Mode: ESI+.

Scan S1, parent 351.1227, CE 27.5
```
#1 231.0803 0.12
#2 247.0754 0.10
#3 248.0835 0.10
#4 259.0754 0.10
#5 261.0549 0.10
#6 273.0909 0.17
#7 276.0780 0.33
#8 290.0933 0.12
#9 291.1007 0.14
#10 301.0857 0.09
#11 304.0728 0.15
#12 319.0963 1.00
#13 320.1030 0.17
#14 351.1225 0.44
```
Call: Ion formula C21H19O5+; adduct and structure open. Estimated probability 1.00.
Assigned peaks: 231.0803 C17H11O+ | 247.0754 C17H11O2+ | 248.0835 C17H12O2+• | 259.0754 C18H11O2+ (loss of C3H8O3) | 261.0549 C17H9O3+ (loss of C4H10O2) | 273.0909 C19H13O2+ (loss of C2H6O3) | 276.0780 C18H12O3+• | 290.0933 C19H14O3+• | 301.0857 C20H13O3+ (loss of CH6O2) | 304.0728 C19H12O4+• | 319.0963 C20H15O4+ (loss of CH4O) | 351.1225 C21H19O5+ precursor

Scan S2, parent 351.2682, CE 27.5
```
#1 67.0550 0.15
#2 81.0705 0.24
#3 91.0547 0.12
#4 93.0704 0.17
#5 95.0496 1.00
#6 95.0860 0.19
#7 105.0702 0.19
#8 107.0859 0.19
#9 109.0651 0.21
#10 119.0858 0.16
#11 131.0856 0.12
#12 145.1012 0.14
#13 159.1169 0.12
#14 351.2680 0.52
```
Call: Ion formula C25H35O+; adduct and structure open. Estimated probability 0.99.
Assigned peaks: 67.0550 C5H7+ | 81.0705 C6H9+ | 91.0547 C7H7+ | 93.0704 C7H9+ | 95.0496 C6H7O+ | 95.0860 C7H11+ | 105.0702 C8H9+ | 107.0859 C8H11+ | 109.0651 C7H9O+ | 119.0858 C9H11+ | 131.0856 C10H11+ | 145.1012 C11H13+ | 159.1169 C12H15+ | 351.2680 C25H35O+ precursor

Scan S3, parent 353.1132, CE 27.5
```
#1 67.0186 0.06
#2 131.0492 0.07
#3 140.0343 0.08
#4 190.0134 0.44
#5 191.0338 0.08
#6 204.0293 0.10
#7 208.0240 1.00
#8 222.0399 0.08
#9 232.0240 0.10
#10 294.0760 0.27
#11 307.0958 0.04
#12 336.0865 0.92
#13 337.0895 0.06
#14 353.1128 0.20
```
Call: Ion C19H17N2O5+, likely [M+H]+ of C19H16N2O5; structure open. Estimated probability 0.99.
Assigned peaks: 67.0186 C4H3O+ | 131.0492 C9H7O+ | 140.0343 C6H6NO3+ | 191.0338 C10H7O4+ | 204.0293 C10H6NO4+ | 208.0240 C9H6NO5+ | 222.0399 C10H8NO5+ | 232.0240 C11H6NO5+ | 294.0760 C17H12NO4+ (loss of C2H5NO) | 336.0865 C19H14NO5+ (loss of NH3) | 353.1128 C19H17N2O5+ precursor

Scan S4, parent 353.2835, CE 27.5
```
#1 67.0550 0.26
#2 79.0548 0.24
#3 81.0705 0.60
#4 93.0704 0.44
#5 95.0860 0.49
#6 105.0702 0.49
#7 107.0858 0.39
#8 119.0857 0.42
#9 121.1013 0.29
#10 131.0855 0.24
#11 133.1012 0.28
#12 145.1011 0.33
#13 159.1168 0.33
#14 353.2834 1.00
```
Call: Ion formula C25H37O+; adduct and structure open. Class: Steroids and steroid derivatives. Estimated probability 0.97.
Assigned peaks: 67.0550 C5H7+ | 79.0548 C6H7+ | 81.0705 C6H9+ | 93.0704 C7H9+ | 95.0860 C7H11+ | 105.0702 C8H9+ | 107.0858 C8H11+ | 119.0857 C9H11+ | 121.1013 C9H13+ | 131.0855 C10H11+ | 133.1012 C10H13+ | 145.1011 C11H13+ | 159.1168 C12H15+ | 353.2834 C25H37O+ precursor

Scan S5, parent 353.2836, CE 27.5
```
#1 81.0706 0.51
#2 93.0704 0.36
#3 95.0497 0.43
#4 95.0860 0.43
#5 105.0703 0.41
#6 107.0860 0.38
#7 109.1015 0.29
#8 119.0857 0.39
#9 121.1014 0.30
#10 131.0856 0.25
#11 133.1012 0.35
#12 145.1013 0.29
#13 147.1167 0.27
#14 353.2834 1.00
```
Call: Formula only (level 4): ion C25H37O+; adduct uncertain.
Assigned peaks: 81.0706 C6H9+ | 93.0704 C7H9+ | 95.0497 C6H7O+ | 95.0860 C7H11+ | 105.0703 C8H9+ | 107.0860 C8H11+ | 109.1015 C8H13+ | 119.0857 C9H11+ | 121.1014 C9H13+ | 131.0856 C10H11+ | 133.1012 C10H13+ | 145.1013 C11H13+ | 147.1167 C11H15+ | 353.2834 C25H37O+ precursor

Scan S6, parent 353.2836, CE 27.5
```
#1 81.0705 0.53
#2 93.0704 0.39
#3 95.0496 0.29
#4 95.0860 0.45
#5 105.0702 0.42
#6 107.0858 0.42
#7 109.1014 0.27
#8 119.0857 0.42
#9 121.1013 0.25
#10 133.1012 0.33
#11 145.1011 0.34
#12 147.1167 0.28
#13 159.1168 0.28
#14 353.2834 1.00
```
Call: Ion formula C25H37O+; adduct and structure open. Class: Prenol lipids. Estimated probability 1.00.
Assigned peaks: 81.0705 C6H9+ | 93.0704 C7H9+ | 95.0496 C6H7O+ | 95.0860 C7H11+ | 105.0702 C8H9+ | 107.0858 C8H11+ | 109.1014 C8H13+ | 119.0857 C9H11+ | 121.1013 C9H13+ | 133.1012 C10H13+ | 145.1011 C11H13+ | 147.1167 C11H15+ | 159.1168 C12H15+ | 353.2834 C25H37O+ precursor

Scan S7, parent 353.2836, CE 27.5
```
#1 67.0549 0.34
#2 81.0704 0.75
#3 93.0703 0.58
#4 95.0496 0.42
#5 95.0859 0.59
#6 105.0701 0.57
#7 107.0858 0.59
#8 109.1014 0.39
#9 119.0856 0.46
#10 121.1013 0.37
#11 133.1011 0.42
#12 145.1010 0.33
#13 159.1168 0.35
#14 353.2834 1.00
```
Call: Ion formula C25H37O+; adduct and structure open. Class: Prenol lipids. Estimated probability 1.00.
Assigned peaks: 67.0549 C5H7+ | 81.0704 C6H9+ | 93.0703 C7H9+ | 95.0496 C6H7O+ | 95.0859 C7H11+ | 105.0701 C8H9+ | 107.0858 C8H11+ | 109.1014 C8H13+ | 119.0856 C9H11+ | 121.1013 C9H13+ | 133.1011 C10H13+ | 145.1010 C11H13+ | 159.1168 C12H15+ | 353.2834 C25H37O+ precursor

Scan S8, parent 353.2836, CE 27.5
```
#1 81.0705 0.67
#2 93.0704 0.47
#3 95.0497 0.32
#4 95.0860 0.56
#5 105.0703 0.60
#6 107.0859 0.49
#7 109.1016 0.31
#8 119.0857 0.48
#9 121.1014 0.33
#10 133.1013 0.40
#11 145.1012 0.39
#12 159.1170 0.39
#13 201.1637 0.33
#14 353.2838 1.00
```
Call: Ion formula C25H37O+; adduct and structure open. Class: Prenol lipids. Estimated probability 1.00.
Assigned peaks: 81.0705 C6H9+ | 93.0704 C7H9+ | 95.0497 C6H7O+ | 95.0860 C7H11+ | 105.0703 C8H9+ | 107.0859 C8H11+ | 109.1016 C8H13+ | 119.0857 C9H11+ | 121.1014 C9H13+ | 133.1013 C10H13+ | 145.1012 C11H13+ | 159.1170 C12H15+ | 201.1637 C15H21+ | 353.2838 C25H37O+ precursor

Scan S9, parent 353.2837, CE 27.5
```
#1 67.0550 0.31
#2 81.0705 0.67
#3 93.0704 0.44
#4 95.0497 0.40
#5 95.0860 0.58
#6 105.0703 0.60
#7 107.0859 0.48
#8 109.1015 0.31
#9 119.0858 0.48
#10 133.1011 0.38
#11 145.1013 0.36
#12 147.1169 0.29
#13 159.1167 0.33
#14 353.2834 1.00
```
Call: Ion formula C25H37O+; adduct and structure open. Estimated probability 0.97.
Assigned peaks: 67.0550 C5H7+ | 81.0705 C6H9+ | 93.0704 C7H9+ | 95.0497 C6H7O+ | 95.0860 C7H11+ | 105.0703 C8H9+ | 107.0859 C8H11+ | 109.1015 C8H13+ | 119.0858 C9H11+ | 133.1011 C10H13+ | 145.1013 C11H13+ | 147.1169 C11H15+ | 159.1167 C12H15+ | 353.2834 C25H37O+ precursor

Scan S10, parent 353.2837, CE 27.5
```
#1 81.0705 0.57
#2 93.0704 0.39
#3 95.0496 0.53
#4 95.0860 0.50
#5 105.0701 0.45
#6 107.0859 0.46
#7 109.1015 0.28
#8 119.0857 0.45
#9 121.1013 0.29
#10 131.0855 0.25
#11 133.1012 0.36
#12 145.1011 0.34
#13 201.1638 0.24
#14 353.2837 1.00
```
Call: Ion formula C25H37O+; adduct and structure open. Estimated probability 1.00.
Assigned peaks: 81.0705 C6H9+ | 93.0704 C7H9+ | 95.0496 C6H7O+ | 95.0860 C7H11+ | 105.0701 C8H9+ | 107.0859 C8H11+ | 109.1015 C8H13+ | 119.0857 C9H11+ | 121.1013 C9H13+ | 131.0855 C10H11+ | 133.1012 C10H13+ | 145.1011 C11H13+ | 201.1638 C15H21+ | 353.2837 C25H37O+ precursor

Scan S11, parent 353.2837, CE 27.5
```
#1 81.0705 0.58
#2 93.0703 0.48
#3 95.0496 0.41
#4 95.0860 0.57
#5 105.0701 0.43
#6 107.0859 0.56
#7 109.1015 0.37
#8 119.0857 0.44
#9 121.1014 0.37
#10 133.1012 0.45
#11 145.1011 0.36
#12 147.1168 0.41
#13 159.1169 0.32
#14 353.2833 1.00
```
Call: Ion formula C25H37O+; adduct and structure open. Class: Prenol lipids. Estimated probability 1.00.
Assigned peaks: 81.0705 C6H9+ | 93.0703 C7H9+ | 95.0496 C6H7O+ | 95.0860 C7H11+ | 105.0701 C8H9+ | 107.0859 C8H11+ | 109.1015 C8H13+ | 119.0857 C9H11+ | 121.1014 C9H13+ | 133.1012 C10H13+ | 145.1011 C11H13+ | 147.1168 C11H15+ | 159.1169 C12H15+ | 353.2833 C25H37O+ precursor

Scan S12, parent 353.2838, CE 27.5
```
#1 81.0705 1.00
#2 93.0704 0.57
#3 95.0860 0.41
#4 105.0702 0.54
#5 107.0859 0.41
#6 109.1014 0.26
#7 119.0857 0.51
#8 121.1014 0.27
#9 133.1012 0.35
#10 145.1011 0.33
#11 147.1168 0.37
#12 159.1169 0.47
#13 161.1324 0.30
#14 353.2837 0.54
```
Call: Ion formula C25H37O+; adduct and structure open. Class: Prenol lipids. Estimated probability 1.00.
Assigned peaks: 81.0705 C6H9+ | 93.0704 C7H9+ | 95.0860 C7H11+ | 105.0702 C8H9+ | 107.0859 C8H11+ | 109.1014 C8H13+ | 119.0857 C9H11+ | 121.1014 C9H13+ | 133.1012 C10H13+ | 145.1011 C11H13+ | 147.1168 C11H15+ | 159.1169 C12H15+ | 161.1324 C12H17+ | 353.2837 C25H37O+ precursor

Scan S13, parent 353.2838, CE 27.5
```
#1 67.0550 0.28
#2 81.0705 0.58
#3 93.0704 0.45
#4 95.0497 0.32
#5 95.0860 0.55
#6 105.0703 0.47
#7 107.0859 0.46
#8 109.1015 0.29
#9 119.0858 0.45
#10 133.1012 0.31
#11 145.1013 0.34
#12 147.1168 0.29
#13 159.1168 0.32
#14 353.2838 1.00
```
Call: Ion formula C25H37O+; adduct and structure open. Class: Prenol lipids. Estimated probability 1.00.
Assigned peaks: 67.0550 C5H7+ | 81.0705 C6H9+ | 93.0704 C7H9+ | 95.0497 C6H7O+ | 95.0860 C7H11+ | 105.0703 C8H9+ | 107.0859 C8H11+ | 109.1015 C8H13+ | 119.0858 C9H11+ | 133.1012 C10H13+ | 145.1013 C11H13+ | 147.1168 C11H15+ | 159.1168 C12H15+ | 353.2838 C25H37O+ precursor

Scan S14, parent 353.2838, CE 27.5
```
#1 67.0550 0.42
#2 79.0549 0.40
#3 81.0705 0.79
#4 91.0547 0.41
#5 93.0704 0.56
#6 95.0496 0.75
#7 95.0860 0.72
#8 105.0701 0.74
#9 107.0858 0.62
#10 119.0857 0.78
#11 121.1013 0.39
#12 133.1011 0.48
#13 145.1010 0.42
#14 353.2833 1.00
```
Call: Ion formula C25H37O+; adduct and structure open. Class: Prenol lipids. Estimated probability 1.00.
Assigned peaks: 67.0550 C5H7+ | 79.0549 C6H7+ | 81.0705 C6H9+ | 91.0547 C7H7+ | 93.0704 C7H9+ | 95.0496 C6H7O+ | 95.0860 C7H11+ | 105.0701 C8H9+ | 107.0858 C8H11+ | 119.0857 C9H11+ | 121.1013 C9H13+ | 133.1011 C10H13+ | 145.1010 C11H13+ | 353.2833 C25H37O+ precursor

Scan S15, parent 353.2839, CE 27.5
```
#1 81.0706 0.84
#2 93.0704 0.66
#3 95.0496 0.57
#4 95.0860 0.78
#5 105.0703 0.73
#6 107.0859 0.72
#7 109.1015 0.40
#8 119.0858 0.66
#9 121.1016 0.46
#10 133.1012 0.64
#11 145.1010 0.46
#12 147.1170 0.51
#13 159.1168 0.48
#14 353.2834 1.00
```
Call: Ion formula C25H37O+; adduct and structure open. Class: Prenol lipids. Estimated probability 1.00.
Assigned peaks: 81.0706 C6H9+ | 93.0704 C7H9+ | 95.0496 C6H7O+ | 95.0860 C7H11+ | 105.0703 C8H9+ | 107.0859 C8H11+ | 109.1015 C8H13+ | 119.0858 C9H11+ | 121.1016 C9H13+ | 133.1012 C10H13+ | 145.1010 C11H13+ | 147.1170 C11H15+ | 159.1168 C12H15+ | 353.2834 C25H37O+ precursor

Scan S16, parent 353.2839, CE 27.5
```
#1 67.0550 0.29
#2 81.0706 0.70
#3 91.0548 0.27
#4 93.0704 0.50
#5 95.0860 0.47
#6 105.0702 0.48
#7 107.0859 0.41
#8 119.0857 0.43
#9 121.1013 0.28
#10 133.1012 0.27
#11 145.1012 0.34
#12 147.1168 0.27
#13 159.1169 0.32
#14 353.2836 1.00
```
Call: Ion formula C25H37O+; adduct and structure open. Class: Steroids and steroid derivatives. Estimated probability 0.97.
Assigned peaks: 67.0550 C5H7+ | 81.0706 C6H9+ | 91.0548 C7H7+ | 93.0704 C7H9+ | 95.0860 C7H11+ | 105.0702 C8H9+ | 107.0859 C8H11+ | 119.0857 C9H11+ | 121.1013 C9H13+ | 133.1012 C10H13+ | 145.1012 C11H13+ | 147.1168 C11H15+ | 159.1169 C12H15+ | 353.2836 C25H37O+ precursor

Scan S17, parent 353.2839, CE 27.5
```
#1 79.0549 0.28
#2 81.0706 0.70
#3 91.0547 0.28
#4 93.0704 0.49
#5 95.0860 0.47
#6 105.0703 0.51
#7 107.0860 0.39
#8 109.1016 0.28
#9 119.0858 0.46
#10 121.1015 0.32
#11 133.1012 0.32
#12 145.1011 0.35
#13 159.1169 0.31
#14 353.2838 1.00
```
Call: Ion formula C25H37O+; adduct and structure open. Class: Steroids and steroid derivatives. Estimated probability 0.97.
Assigned peaks: 79.0549 C6H7+ | 81.0706 C6H9+ | 91.0547 C7H7+ | 93.0704 C7H9+ | 95.0860 C7H11+ | 105.0703 C8H9+ | 107.0860 C8H11+ | 109.1016 C8H13+ | 119.0858 C9H11+ | 121.1015 C9H13+ | 133.1012 C10H13+ | 145.1011 C11H13+ | 159.1169 C12H15+ | 353.2838 C25H37O+ precursor

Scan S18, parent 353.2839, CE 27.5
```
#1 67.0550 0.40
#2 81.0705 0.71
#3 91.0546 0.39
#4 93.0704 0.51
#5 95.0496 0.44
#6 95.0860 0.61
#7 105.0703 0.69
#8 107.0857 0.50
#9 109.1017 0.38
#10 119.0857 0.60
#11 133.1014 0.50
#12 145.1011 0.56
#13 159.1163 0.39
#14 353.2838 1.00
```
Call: Ion formula C25H37O+; adduct and structure open. Estimated probability 1.00.
Assigned peaks: 67.0550 C5H7+ | 81.0705 C6H9+ | 91.0546 C7H7+ | 93.0704 C7H9+ | 95.0496 C6H7O+ | 95.0860 C7H11+ | 105.0703 C8H9+ | 107.0857 C8H11+ | 109.1017 C8H13+ | 119.0857 C9H11+ | 133.1014 C10H13+ | 145.1011 C11H13+ | 159.1163 C12H15+ | 353.2838 C25H37O+ precursor

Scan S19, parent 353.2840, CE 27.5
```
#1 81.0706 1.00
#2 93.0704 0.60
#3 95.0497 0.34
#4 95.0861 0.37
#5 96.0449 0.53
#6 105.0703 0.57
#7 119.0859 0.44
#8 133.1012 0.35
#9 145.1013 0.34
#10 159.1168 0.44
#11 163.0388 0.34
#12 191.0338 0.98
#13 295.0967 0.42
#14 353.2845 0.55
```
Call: Ion formula C25H37O+; adduct and structure open. Class: Steroids and steroid derivatives. Estimated probability 0.97.
Assigned peaks: 81.0706 C6H9+ | 93.0704 C7H9+ | 95.0497 C6H7O+ | 95.0861 C7H11+ | 105.0703 C8H9+ | 119.0859 C9H11+ | 133.1012 C10H13+ | 145.1013 C11H13+ | 159.1168 C12H15+ | 353.2845 C25H37O+ precursor

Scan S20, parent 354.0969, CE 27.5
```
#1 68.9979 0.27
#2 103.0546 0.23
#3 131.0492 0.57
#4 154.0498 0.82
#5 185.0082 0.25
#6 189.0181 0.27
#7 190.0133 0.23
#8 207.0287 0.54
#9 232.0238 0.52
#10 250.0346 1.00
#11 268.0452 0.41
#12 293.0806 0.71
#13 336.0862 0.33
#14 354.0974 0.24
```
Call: Ion C19H16NO6+, likely [M+H]+ of C19H15NO6; structure open. Estimated probability 0.96.
Assigned peaks: 68.9979 C3HO2+ | 103.0546 C8H7+ | 131.0492 C9H7O+ | 154.0498 C7H8NO3+ | 185.0082 C7H5O6+ | 207.0287 C10H7O5+ | 232.0238 C11H6NO5+ | 250.0346 C11H8NO6+ | 293.0806 C18H13O4+ (loss of CH3NO2) | 336.0862 C19H14NO5+ (loss of H2O) | 354.0974 C19H16NO6+ precursor

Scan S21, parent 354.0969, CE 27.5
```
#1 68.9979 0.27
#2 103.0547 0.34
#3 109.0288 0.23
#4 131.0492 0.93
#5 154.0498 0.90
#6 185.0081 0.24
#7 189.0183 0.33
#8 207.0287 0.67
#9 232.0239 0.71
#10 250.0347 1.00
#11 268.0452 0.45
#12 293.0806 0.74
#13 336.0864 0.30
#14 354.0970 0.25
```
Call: Ion C19H16NO6+, likely [M+H]+ of C19H15NO6; structure open. Estimated probability 0.96.
Assigned peaks: 68.9979 C3HO2+ | 103.0547 C8H7+ | 109.0288 C6H5O2+ | 131.0492 C9H7O+ | 154.0498 C7H8NO3+ | 185.0081 C7H5O6+ | 207.0287 C10H7O5+ | 232.0239 C11H6NO5+ | 250.0347 C11H8NO6+ | 293.0806 C18H13O4+ (loss of CH3NO2) | 336.0864 C19H14NO5+ (loss of H2O) | 354.0970 C19H16NO6+ precursor

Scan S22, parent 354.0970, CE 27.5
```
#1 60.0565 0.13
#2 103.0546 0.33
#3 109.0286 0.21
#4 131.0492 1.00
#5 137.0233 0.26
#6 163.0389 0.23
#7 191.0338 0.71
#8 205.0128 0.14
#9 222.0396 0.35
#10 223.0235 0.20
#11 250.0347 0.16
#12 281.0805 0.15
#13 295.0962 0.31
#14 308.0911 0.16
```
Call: Ion C19H16NO6+, likely [M+H]+ of C19H15NO6; structure open. Estimated probability 0.94.
Assigned peaks: 103.0546 C8H7+ | 109.0286 C6H5O2+ | 131.0492 C9H7O+ | 137.0233 C7H5O3+ | 163.0389 C9H7O3+ | 191.0338 C10H7O4+ | 222.0396 C10H8NO5+ | 223.0235 C10H7O6+ | 250.0347 C11H8NO6+ | 281.0805 C17H13O4+ (loss of C2H3NO2) | 295.0962 C18H15O4+ (loss of CHNO2) | 308.0911 C18H14NO4+ (loss of CH2O2)

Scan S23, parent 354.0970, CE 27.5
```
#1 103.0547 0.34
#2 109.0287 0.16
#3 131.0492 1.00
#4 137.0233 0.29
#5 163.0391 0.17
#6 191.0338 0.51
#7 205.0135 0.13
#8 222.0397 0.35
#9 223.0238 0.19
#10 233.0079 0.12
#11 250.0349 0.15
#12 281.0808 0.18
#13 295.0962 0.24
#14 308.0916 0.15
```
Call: Ion C19H16NO6+, likely [M+H]+ of C19H15NO6; structure open. Estimated probability 0.94.
Assigned peaks: 103.0547 C8H7+ | 109.0287 C6H5O2+ | 131.0492 C9H7O+ | 137.0233 C7H5O3+ | 163.0391 C9H7O3+ | 191.0338 C10H7O4+ | 222.0397 C10H8NO5+ | 223.0238 C10H7O6+ | 250.0349 C11H8NO6+ | 281.0808 C17H13O4+ (loss of C2H3NO2) | 295.0962 C18H15O4+ (loss of CHNO2) | 308.0916 C18H14NO4+ (loss of CH2O2)

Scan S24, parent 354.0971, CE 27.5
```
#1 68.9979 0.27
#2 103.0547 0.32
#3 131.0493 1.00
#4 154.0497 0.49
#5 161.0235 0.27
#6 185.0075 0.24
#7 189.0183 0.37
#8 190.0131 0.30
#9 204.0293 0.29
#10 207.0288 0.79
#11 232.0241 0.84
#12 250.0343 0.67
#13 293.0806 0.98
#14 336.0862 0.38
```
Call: Ion C19H16NO6+, likely [M+H]+ of C19H15NO6; structure open. Estimated probability 0.96.
Assigned peaks: 68.9979 C3HO2+ | 103.0547 C8H7+ | 131.0493 C9H7O+ | 154.0497 C7H8NO3+ | 161.0235 C9H5O3+ | 185.0075 C7H5O6+ | 204.0293 C10H6NO4+ | 207.0288 C10H7O5+ | 232.0241 C11H6NO5+ | 250.0343 C11H8NO6+ | 293.0806 C18H13O4+ (loss of CH3NO2) | 336.0862 C19H14NO5+ (loss of H2O)

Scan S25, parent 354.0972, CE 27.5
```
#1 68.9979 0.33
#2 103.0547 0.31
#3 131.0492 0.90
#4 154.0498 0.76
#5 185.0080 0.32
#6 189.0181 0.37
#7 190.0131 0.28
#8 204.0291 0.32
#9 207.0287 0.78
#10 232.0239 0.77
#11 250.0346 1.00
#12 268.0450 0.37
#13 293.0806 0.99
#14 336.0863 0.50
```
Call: Ion C19H16NO6+, likely [M+H]+ of C19H15NO6; structure open. Estimated probability 0.96.
Assigned peaks: 68.9979 C3HO2+ | 103.0547 C8H7+ | 131.0492 C9H7O+ | 154.0498 C7H8NO3+ | 185.0080 C7H5O6+ | 204.0291 C10H6NO4+ | 207.0287 C10H7O5+ | 232.0239 C11H6NO5+ | 250.0346 C11H8NO6+ | 293.0806 C18H13O4+ (loss of CH3NO2) | 336.0863 C19H14NO5+ (loss of H2O)

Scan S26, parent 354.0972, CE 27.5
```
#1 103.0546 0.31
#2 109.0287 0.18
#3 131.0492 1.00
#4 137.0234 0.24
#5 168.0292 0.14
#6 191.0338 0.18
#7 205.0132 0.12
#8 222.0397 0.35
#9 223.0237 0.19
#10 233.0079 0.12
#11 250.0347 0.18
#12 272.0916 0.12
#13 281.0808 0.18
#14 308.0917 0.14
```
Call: Ion C19H16NO6+, likely [M+H]+ of C19H15NO6; structure open. Estimated probability 0.94.
Assigned peaks: 103.0546 C8H7+ | 109.0287 C6H5O2+ | 131.0492 C9H7O+ | 137.0234 C7H5O3+ | 168.0292 C7H6NO4+ | 191.0338 C10H7O4+ | 222.0397 C10H8NO5+ | 223.0237 C10H7O6+ | 250.0347 C11H8NO6+ | 272.0916 C15H14NO4+ (loss of C4H2O2) | 281.0808 C17H13O4+ (loss of C2H3NO2) | 308.0917 C18H14NO4+ (loss of CH2O2)

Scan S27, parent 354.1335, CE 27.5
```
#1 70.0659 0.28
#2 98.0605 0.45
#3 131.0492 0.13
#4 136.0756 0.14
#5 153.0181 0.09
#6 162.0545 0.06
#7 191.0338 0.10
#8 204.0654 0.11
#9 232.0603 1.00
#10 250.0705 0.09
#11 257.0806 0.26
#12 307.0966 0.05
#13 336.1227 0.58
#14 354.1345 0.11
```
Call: Ion formula C20H20NO5+; adduct and structure open. Estimated probability 0.99.
Assigned peaks: 70.0659 C4H8N+ | 98.0605 C5H8NO+ | 131.0492 C9H7O+ | 136.0756 C8H10NO+ | 153.0181 C7H5O4+ | 162.0545 C9H8NO2+ | 191.0338 C10H7O4+ | 204.0654 C11H10NO3+ | 232.0603 C12H10NO4+ | 250.0705 C12H12NO5+ | 257.0806 C15H13O4+ (loss of C5H7NO) | 307.0966 C19H15O4+ (loss of CH5NO) | 336.1227 C20H18NO4+ (loss of H2O) | 354.1345 C20H20NO5+ precursor

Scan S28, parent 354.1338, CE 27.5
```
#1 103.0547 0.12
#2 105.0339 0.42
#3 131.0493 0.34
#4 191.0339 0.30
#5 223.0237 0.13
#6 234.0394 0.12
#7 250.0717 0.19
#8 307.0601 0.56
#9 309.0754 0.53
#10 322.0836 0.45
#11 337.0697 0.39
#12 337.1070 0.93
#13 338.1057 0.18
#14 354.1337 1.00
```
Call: Ion formula C20H20NO5+; adduct and structure open. Estimated probability 0.95.
Assigned peaks: 103.0547 C8H7+ | 105.0339 C7H5O+ | 131.0493 C9H7O+ | 191.0339 C10H7O4+ | 234.0394 C11H8NO5+ | 250.0717 C12H12NO5+ | 309.0754 C18H13O5+ (loss of C2H7N) | 322.0836 C19H14O5+• | 337.1070 C20H17O5+ (loss of NH3) | 354.1337 C20H20NO5+ precursor

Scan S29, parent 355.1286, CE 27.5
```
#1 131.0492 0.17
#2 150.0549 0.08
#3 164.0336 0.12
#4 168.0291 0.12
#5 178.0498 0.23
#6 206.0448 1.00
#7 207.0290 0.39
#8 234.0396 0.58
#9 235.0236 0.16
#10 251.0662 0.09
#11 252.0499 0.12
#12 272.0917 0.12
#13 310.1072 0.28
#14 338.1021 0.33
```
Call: Ion C19H19N2O5+, likely [M+H]+ of C19H18N2O5; structure open. Estimated probability 0.91.
Assigned peaks: 131.0492 C9H7O+ | 150.0549 C8H8NO2+ | 164.0336 C8H6NO3+ | 168.0291 C7H6NO4+ | 178.0498 C9H8NO3+ | 206.0448 C10H8NO4+ | 207.0290 C10H7O5+ | 234.0396 C11H8NO5+ | 251.0662 C11H11N2O5+ | 272.0917 C15H14NO4+ (loss of C4H5NO) | 310.1072 C18H16NO4+ (loss of CH3NO) | 338.1021 C19H16NO5+ (loss of NH3)

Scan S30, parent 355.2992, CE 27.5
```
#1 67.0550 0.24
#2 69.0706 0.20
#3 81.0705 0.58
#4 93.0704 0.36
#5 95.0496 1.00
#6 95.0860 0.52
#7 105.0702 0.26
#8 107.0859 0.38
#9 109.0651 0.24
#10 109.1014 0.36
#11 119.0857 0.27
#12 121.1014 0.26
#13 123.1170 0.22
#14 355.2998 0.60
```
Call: Ion formula C25H39O+; adduct and structure open. Estimated probability 0.99.
Assigned peaks: 67.0550 C5H7+ | 69.0706 C5H9+ | 81.0705 C6H9+ | 93.0704 C7H9+ | 95.0496 C6H7O+ | 95.0860 C7H11+ | 105.0702 C8H9+ | 107.0859 C8H11+ | 109.0651 C7H9O+ | 109.1014 C8H13+ | 119.0857 C9H11+ | 121.1014 C9H13+ | 123.1170 C9H15+ | 355.2998 C25H39O+ precursor

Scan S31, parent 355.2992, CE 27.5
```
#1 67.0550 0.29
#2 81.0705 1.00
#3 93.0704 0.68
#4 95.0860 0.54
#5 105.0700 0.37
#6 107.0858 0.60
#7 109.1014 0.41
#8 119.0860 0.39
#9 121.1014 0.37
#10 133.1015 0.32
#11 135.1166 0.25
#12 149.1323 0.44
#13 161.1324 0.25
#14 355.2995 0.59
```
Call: Ion formula C25H39O+; adduct and structure open. Estimated probability 0.99.
Assigned peaks: 67.0550 C5H7+ | 81.0705 C6H9+ | 93.0704 C7H9+ | 95.0860 C7H11+ | 105.0700 C8H9+ | 107.0858 C8H11+ | 109.1014 C8H13+ | 119.0860 C9H11+ | 121.1014 C9H13+ | 133.1015 C10H13+ | 135.1166 C10H15+ | 149.1323 C11H17+ | 161.1324 C12H17+ | 355.2995 C25H39O+ precursor

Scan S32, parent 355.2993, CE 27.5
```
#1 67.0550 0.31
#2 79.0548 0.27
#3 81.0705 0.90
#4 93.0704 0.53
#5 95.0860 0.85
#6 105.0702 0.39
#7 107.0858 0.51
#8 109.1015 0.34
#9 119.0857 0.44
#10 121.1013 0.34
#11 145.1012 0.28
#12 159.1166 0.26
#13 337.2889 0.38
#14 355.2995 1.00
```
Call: Ion formula C25H39O+; adduct and structure open. Estimated probability 0.99.
Assigned peaks: 67.0550 C5H7+ | 79.0548 C6H7+ | 81.0705 C6H9+ | 93.0704 C7H9+ | 95.0860 C7H11+ | 105.0702 C8H9+ | 107.0858 C8H11+ | 109.1015 C8H13+ | 119.0857 C9H11+ | 121.1013 C9H13+ | 145.1012 C11H13+ | 159.1166 C12H15+ | 337.2889 C25H37+ (loss of H2O) | 355.2995 C25H39O+ precursor

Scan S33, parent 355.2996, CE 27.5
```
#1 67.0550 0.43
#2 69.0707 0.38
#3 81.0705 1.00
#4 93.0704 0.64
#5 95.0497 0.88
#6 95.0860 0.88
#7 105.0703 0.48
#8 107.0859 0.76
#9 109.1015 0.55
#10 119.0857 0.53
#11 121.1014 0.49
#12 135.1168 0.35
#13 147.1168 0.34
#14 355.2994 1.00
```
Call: Ion formula C25H39O+; adduct and structure open. Estimated probability 0.99.
Assigned peaks: 67.0550 C5H7+ | 69.0707 C5H9+ | 81.0705 C6H9+ | 93.0704 C7H9+ | 95.0497 C6H7O+ | 95.0860 C7H11+ | 105.0703 C8H9+ | 107.0859 C8H11+ | 109.1015 C8H13+ | 119.0857 C9H11+ | 121.1014 C9H13+ | 135.1168 C10H15+ | 147.1168 C11H15+ | 355.2994 C25H39O+ precursor

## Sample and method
Source given for the study: Scutellaria barbata
Acquired on: Q Exactive
Study: Reference metabolome of Scutellaria barbata, several tissues, redundant spectra removed
